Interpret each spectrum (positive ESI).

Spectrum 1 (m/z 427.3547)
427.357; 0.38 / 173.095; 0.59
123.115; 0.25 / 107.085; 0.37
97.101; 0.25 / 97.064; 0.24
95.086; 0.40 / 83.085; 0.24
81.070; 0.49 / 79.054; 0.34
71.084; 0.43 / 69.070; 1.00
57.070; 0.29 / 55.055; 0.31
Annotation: The ion is C29H47O2+. Estimated probability 1.00. RT 925 s.
Annotated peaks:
m/z 427.357 C29H47O2+ precursor
m/z 173.095 C12H13O+
m/z 107.085 C8H11+
m/z 97.101 C7H13+
m/z 97.064 C6H9O+
m/z 95.086 C7H11+
m/z 83.085 C6H11+
m/z 81.070 C6H9+
m/z 79.054 C6H7+
m/z 69.070 C5H9+
m/z 57.070 C4H9+
m/z 55.055 C4H7+
Chance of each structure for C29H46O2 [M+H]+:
Stigmast-4-ene-3,6-dione, CCC(CCC(C)C1CCC2C3CC(=O)C4=CC(=O)CCC4(C)C3CCC12C)C(C)C (0.15)
CCC(CCC(C)C1CCC2C3=CC(=O)C4(O)CC=CCC4(C)C3CCC21C)C(C)C (0.07)
none of these (0.78)

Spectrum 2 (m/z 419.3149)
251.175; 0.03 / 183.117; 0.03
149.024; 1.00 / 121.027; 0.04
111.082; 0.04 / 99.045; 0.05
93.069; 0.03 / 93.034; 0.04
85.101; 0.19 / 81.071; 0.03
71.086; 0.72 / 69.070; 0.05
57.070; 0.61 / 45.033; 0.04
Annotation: C26H42O4, seen as [M+H]+. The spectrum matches Diisononyl phthalate, CC(C)CCCCCCOC(=O)c1ccccc1C(=O)OCCCCCCC(C)C (MSI level 2). Regioisomers cannot be ruled out by MS2. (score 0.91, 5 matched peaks). RT 963 s.
Annotated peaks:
m/z 149.024 C8H5O3+
m/z 85.101 C6H13+
m/z 71.086 C5H11+
m/z 57.070 C4H9+

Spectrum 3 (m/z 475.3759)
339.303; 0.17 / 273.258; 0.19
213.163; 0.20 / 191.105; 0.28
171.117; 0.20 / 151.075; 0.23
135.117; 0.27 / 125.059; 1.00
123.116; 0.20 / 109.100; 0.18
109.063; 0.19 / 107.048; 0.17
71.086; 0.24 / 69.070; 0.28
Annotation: The ion is C30H51O4+. Estimated probability 0.95. RT 901 s.
Annotated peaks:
m/z 273.258 C20H33+
m/z 171.117 C13H15+
m/z 151.075 C9H11O2+
m/z 135.117 C10H15+
m/z 125.059 C7H9O2+
m/z 107.048 C7H7O+
m/z 71.086 C5H11+
m/z 69.070 C5H9+

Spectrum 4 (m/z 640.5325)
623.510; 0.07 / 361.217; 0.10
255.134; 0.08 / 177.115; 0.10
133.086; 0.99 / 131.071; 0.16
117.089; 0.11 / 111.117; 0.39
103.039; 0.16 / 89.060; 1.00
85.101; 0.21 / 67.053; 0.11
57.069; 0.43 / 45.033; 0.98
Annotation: Likely formula C34H70O9 ([M+NH4]+, ion C34H74NO9+). Estimated probability 0.93. RT 948 s.
Annotated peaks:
m/z 623.510 C34H71O9+ loss of NH3
m/z 131.071 C6H11O3+
m/z 111.117 C8H15+
m/z 103.039 C4H7O3+
m/z 85.101 C6H13+
m/z 57.069 C4H9+
m/z 45.033 C2H5O+
Chance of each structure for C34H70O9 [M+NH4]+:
CCCCCCCCCCCCCCCCCCOCCOCCOCCOCCOCCOCCOCCOCCO (0.47)
none of these (0.53)

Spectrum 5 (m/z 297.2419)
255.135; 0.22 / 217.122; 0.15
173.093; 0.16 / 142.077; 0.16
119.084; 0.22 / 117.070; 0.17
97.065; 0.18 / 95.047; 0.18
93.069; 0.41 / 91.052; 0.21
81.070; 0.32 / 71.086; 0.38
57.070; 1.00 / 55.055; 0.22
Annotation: The ion is C18H33O3+. Estimated probability 0.93. RT 984 s.
Annotated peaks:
m/z 117.070 C9H9+ loss of C9H24O3
m/z 97.065 C6H9O+
m/z 93.069 C7H9+
m/z 81.070 C6H9+
m/z 71.086 C5H11+
m/z 57.070 C4H9+
m/z 55.055 C4H7+

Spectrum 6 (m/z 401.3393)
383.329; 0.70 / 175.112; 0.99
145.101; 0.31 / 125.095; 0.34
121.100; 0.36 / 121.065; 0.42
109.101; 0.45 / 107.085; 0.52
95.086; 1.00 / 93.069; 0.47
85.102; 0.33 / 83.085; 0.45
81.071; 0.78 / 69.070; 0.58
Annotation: The ion is C27H45O2+. Class: Steroids and steroid derivatives. Estimated probability 1.00. RT 926 s.
Annotated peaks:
m/z 175.112 C12H15O+
m/z 145.101 C11H13+
m/z 121.065 C8H9O+
m/z 109.101 C8H13+
m/z 107.085 C8H11+
m/z 95.086 C7H11+
m/z 93.069 C7H9+
m/z 85.102 C6H13+
m/z 83.085 C6H11+
m/z 69.070 C5H9+
Chance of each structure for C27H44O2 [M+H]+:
alfacalcidol, C=C1C(=CC=C2CCCC3(C)C2CCC3C(C)CCCC(C)C)CC(O)CC1O (0.23)
7-Oxocholesterol, CC(C)CCCC(C)C1CCC2C3C(=O)C=C4CC(O)CCC4(C)C3CCC12C (0.05)
25-epoxycholesterol, CC(CCC1OC1(C)C)C1CCC2C3CC=C4CC(O)CCC4(C)C3CCC12C (0.04)
none of these (0.68)

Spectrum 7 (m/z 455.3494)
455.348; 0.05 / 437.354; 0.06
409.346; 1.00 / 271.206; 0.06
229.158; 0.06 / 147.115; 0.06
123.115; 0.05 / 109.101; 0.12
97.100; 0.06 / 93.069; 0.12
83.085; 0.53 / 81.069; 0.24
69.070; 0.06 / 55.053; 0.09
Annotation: The ion is C30H47O3+. Estimated probability 1.00. RT 976 s.
Annotated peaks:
m/z 455.348 C30H47O3+ precursor
m/z 409.346 C29H45O+ loss of CH2O2
m/z 271.206 C19H27O+ loss of C11H20O2
m/z 109.101 C8H13+
m/z 97.100 C7H13+
m/z 93.069 C7H9+
m/z 83.085 C6H11+
m/z 81.069 C6H9+
m/z 69.070 C5H9+

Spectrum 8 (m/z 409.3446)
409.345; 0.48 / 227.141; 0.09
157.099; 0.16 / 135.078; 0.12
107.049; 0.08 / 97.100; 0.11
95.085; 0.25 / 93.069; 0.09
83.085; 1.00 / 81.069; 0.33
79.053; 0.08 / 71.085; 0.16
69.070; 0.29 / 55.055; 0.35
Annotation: The ion is C29H45O+. Class: Steroids and steroid derivatives. Estimated probability 0.99. RT 977 s.
Annotated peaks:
m/z 409.345 C29H45O+ precursor
m/z 107.049 C7H7O+
m/z 95.085 C7H11+
m/z 83.085 C6H11+
m/z 81.069 C6H9+
m/z 71.085 C5H11+
m/z 69.070 C5H9+
m/z 55.055 C4H7+
Chance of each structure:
CCC(C=CC(C)C1CCC2C3CC(=O)C4=CC=CCC4(C)C3CCC12C)C(C)C as [M+H]+ (0.04)
CCC(C=CC(C)C1CCC2C3C(=O)C=C4C=CCCC4(C)C3CCC12C)C(C)C as [M+H]+ (0.04)
CCC(C=CC(C)C1CCC2C3C=CC4(OO)CC(O)CCC4(C)C3CCC12C)C(C)C as [M+H-2H2O]+ (0.04)
none of these (0.88)

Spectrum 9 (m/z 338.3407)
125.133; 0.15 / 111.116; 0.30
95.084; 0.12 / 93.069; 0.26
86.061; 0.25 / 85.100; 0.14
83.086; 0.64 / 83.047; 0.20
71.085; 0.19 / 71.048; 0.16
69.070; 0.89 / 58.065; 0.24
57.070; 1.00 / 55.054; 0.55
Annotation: Likely formula C22H43NO ([M+H]+, ion C22H44NO+). Estimated probability 1.00. RT 987 s.
Annotated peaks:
m/z 125.133 C9H17+
m/z 111.116 C8H15+
m/z 93.069 C7H9+
m/z 86.061 C4H8NO+
m/z 85.100 C6H13+
m/z 83.086 C6H11+
m/z 71.085 C5H11+
m/z 69.070 C5H9+
m/z 58.065 C3H8N+
m/z 57.070 C4H9+
m/z 55.054 C4H7+

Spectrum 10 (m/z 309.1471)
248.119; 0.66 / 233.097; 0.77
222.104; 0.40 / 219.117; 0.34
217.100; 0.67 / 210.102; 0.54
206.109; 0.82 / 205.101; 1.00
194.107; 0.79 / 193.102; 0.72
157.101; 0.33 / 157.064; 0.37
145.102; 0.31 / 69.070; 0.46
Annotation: The ion is C20H21O3+. Estimated probability 0.90. RT 916 s.
Annotated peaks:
m/z 248.119 C18H16O+•
m/z 233.097 C17H13O+ loss of C3H8O2
m/z 222.104 C16H14O+•
m/z 219.117 C17H15+ loss of C3H6O3
m/z 206.109 C16H14+•
m/z 205.101 C16H13+ loss of C4H8O3
m/z 157.101 C12H13+ loss of C8H8O3
m/z 145.102 C11H13+ loss of C9H8O3
m/z 69.070 C5H9+
Chance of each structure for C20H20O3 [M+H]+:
Multiorthoquinone, COc1cc2c3c(ccc2c(C)c1C)C=C(C(C)C)C(=O)C3=O (0.10)
none of these (0.90)

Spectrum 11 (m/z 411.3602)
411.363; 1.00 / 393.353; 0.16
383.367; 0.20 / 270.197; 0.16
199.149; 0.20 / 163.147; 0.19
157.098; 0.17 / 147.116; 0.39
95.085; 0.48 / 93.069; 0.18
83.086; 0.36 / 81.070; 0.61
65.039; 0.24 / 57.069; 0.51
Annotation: The ion is C29H47O+. Estimated probability 0.91. RT 975 s.
Annotated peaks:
m/z 411.363 C29H47O+ precursor
m/z 393.353 C29H45+ loss of H2O
m/z 383.367 C28H47+ loss of CO
m/z 270.197 C19H26O+•
m/z 199.149 C15H19+
m/z 163.147 C12H19+
m/z 95.085 C7H11+
m/z 83.086 C6H11+
m/z 81.070 C6H9+
m/z 65.039 C5H5+
m/z 57.069 C4H9+

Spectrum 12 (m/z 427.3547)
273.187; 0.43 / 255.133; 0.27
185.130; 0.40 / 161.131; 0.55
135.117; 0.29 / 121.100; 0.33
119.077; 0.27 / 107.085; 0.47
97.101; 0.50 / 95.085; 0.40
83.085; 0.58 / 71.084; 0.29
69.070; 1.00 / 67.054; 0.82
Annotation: The ion is C29H47O2+. Estimated probability 0.98. RT 972 s.
Annotated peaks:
m/z 135.117 C10H15+
m/z 107.085 C8H11+
m/z 97.101 C7H13+
m/z 95.085 C7H11+
m/z 83.085 C6H11+
m/z 69.070 C5H9+
m/z 67.054 C5H7+
Chance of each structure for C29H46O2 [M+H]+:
CC(C)=CCCC(C)C1CCC2C3=C(CCC21C)C1(C)CCC(O)C(C)(C=O)C1CC3 (0.20)
CC(=O)OC1CCC2(C)C3=C(CCC2C1)C1CCC(C(C)CCC=C(C)C)C1(C)CC3 (0.03)
none of these (0.77)

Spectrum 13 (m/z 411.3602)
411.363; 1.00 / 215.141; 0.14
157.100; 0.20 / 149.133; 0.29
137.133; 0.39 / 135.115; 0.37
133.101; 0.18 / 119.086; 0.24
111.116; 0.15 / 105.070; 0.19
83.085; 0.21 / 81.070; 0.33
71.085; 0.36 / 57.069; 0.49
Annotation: The ion is C29H47O+. Estimated probability 0.98. RT 1040 s.
Annotated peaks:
m/z 411.363 C29H47O+ precursor
m/z 149.133 C11H17+
m/z 137.133 C10H17+
m/z 133.101 C10H13+
m/z 119.086 C9H11+
m/z 105.070 C8H9+
m/z 83.085 C6H11+
m/z 81.070 C6H9+
m/z 71.085 C5H11+
m/z 57.069 C4H9+

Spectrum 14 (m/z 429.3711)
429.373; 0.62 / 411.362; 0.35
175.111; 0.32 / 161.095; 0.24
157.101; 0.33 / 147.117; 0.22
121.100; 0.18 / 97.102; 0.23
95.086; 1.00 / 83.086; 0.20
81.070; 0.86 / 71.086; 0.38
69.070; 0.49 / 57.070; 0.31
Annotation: Likely formula C29H48O2 ([M+H]+, ion C29H49O2+). Class: Steroids and steroid derivatives. Estimated probability 0.96. RT 987 s.
Annotated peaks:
m/z 429.373 C29H49O2+ precursor
m/z 411.362 C29H47O+ loss of H2O
m/z 175.111 C12H15O+
m/z 157.101 C12H13+
m/z 147.117 C11H15+
m/z 97.102 C7H13+
m/z 95.086 C7H11+
m/z 83.086 C6H11+
m/z 81.070 C6H9+
m/z 71.086 C5H11+
m/z 69.070 C5H9+
m/z 57.070 C4H9+
Chance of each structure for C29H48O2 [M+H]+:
CCC(CCC(C)C1CCC2C3C(=O)C=C4CC(O)CCC4(C)C3CCC12C)C(C)C (0.46)
Stigmastane-3,6-dione, CCC(CCC(C)C1CCC2C3CC(=O)C4CC(=O)CCC4(C)C3CCC12C)C(C)C (0.08)
CCC(CCC(C)C1CCC2C3C(C=O)=C4CC(O)CCC4(C)C3CCC12C)C(C)C (0.04)
CCC(CCC(C)C1CCC2C3C(=O)C(=O)C4CCCCC4(C)C3CCC12C)C(C)C (0.03)
none of these (0.39)

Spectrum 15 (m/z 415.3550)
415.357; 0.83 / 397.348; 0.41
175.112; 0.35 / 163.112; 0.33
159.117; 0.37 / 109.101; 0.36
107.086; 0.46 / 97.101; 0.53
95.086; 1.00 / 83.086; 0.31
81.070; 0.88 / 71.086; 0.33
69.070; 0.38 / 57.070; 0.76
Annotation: Likely formula C28H46O2 ([M+H]+, ion C28H47O2+). Estimated probability 0.84. RT 949 s.
Annotated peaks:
m/z 415.357 C28H47O2+ precursor
m/z 397.348 C28H45O+ loss of H2O
m/z 175.112 C12H15O+
m/z 163.112 C11H15O+
m/z 159.117 C12H15+
m/z 109.101 C8H13+
m/z 107.086 C8H11+
m/z 97.101 C7H13+
m/z 95.086 C7H11+
m/z 83.086 C6H11+
m/z 81.070 C6H9+
m/z 71.086 C5H11+
m/z 69.070 C5H9+
m/z 57.070 C4H9+
Chance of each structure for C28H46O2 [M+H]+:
7-Ketocampesterol, CC(C)C(C)CCC(C)C1CCC2C3C(=O)C=C4CC(O)CCC4(C)C3CCC12C (0.12)
CC(C)C(C)CCC(C)C1CCC2C3C(C=O)=C4CC(O)CCC4(C)C3CCC12C (0.10)
5a-Campestan-3,6-dion, CC(C)C(C)CCC(C)C1CCC2C3CC(=O)C4CC(=O)CCC4(C)C3CCC12C (0.04)
CCC(CCCC1CCC2C3C(=O)C=C4CC(O)CCC4(C)C3CCC12C)C(C)C (0.04)
CC(CCCC(C)(C)C)C1CCC2C3C(=O)C=C4CC(O)CCC4(C)C3CCC12C (0.03)
none of these (0.67)

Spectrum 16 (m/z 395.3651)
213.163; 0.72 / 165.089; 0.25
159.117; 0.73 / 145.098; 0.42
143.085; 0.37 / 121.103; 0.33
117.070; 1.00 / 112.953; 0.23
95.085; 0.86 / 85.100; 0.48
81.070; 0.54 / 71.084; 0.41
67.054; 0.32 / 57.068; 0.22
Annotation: The ion is C29H47+. Estimated probability 0.94. RT 1059 s.
Annotated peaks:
m/z 213.163 C16H21+ loss of C13H26
m/z 159.117 C12H15+
m/z 143.085 C11H11+
m/z 117.070 C9H9+
m/z 95.085 C7H11+
m/z 85.100 C6H13+
m/z 81.070 C6H9+
m/z 67.054 C5H7+

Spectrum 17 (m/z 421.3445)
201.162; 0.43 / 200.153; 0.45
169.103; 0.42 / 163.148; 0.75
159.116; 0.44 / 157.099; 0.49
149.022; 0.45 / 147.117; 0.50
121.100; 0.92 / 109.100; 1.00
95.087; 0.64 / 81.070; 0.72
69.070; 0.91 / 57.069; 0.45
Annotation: The ion is C30H45O+. Estimated probability 0.98. RT 959 s.
Annotated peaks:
m/z 163.148 C12H19+
m/z 159.116 C12H15+
m/z 147.117 C11H15+
m/z 109.100 C8H13+
m/z 81.070 C6H9+
m/z 69.070 C5H9+
m/z 57.069 C4H9+

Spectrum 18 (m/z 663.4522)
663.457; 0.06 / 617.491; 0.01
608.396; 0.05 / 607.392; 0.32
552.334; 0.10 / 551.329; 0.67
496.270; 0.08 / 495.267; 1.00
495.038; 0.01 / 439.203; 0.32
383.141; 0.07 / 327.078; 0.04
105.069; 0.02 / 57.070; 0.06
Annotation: C42H63O4P, seen as [M+H]+. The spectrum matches Tris(2,4-di-tert-butylphenyl)phosphate, CC(C)(C)c1ccc(OP(=O)(Oc2ccc(C(C)(C)C)cc2C(C)(C)C)Oc2ccc(C(C)(C)C)cc2C(C)(C)C)c(C(C)(C)C)c1 (MSI level 2). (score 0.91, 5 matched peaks). RT 996 s.
Annotated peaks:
m/z 663.457 C42H64O4P+ precursor
m/z 607.392 C38H56O4P+ loss of C4H8
m/z 551.329 C34H48O4P+ loss of C8H16
m/z 495.267 C30H40O4P+ loss of C12H24
m/z 439.203 C26H32O4P+
m/z 383.141 C22H24O4P+

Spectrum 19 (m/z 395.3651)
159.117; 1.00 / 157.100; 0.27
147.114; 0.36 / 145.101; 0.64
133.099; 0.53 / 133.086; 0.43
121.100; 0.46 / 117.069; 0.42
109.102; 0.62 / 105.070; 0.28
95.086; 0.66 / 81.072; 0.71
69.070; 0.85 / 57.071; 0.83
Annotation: The ion is C29H47+. Class: Steroids and steroid derivatives. Estimated probability 0.98. RT 1122 s.
Annotated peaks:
m/z 159.117 C12H15+
m/z 145.101 C11H13+
m/z 109.102 C8H13+
m/z 105.070 C8H9+
m/z 95.086 C7H11+
m/z 69.070 C5H9+
m/z 57.071 C4H9+

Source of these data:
Organism or sample type: Sandwithia guyanensis
Acquired on: 6520 Quadrupole Time-of-Flight LC/MS
Preparation in this study: Bark extract fractionated chromatographically; fractions analysed by LC-MS/MS in positive mode on an Agilent 6520 QTOF.
Fraction: F5
Material: bark
Dataset: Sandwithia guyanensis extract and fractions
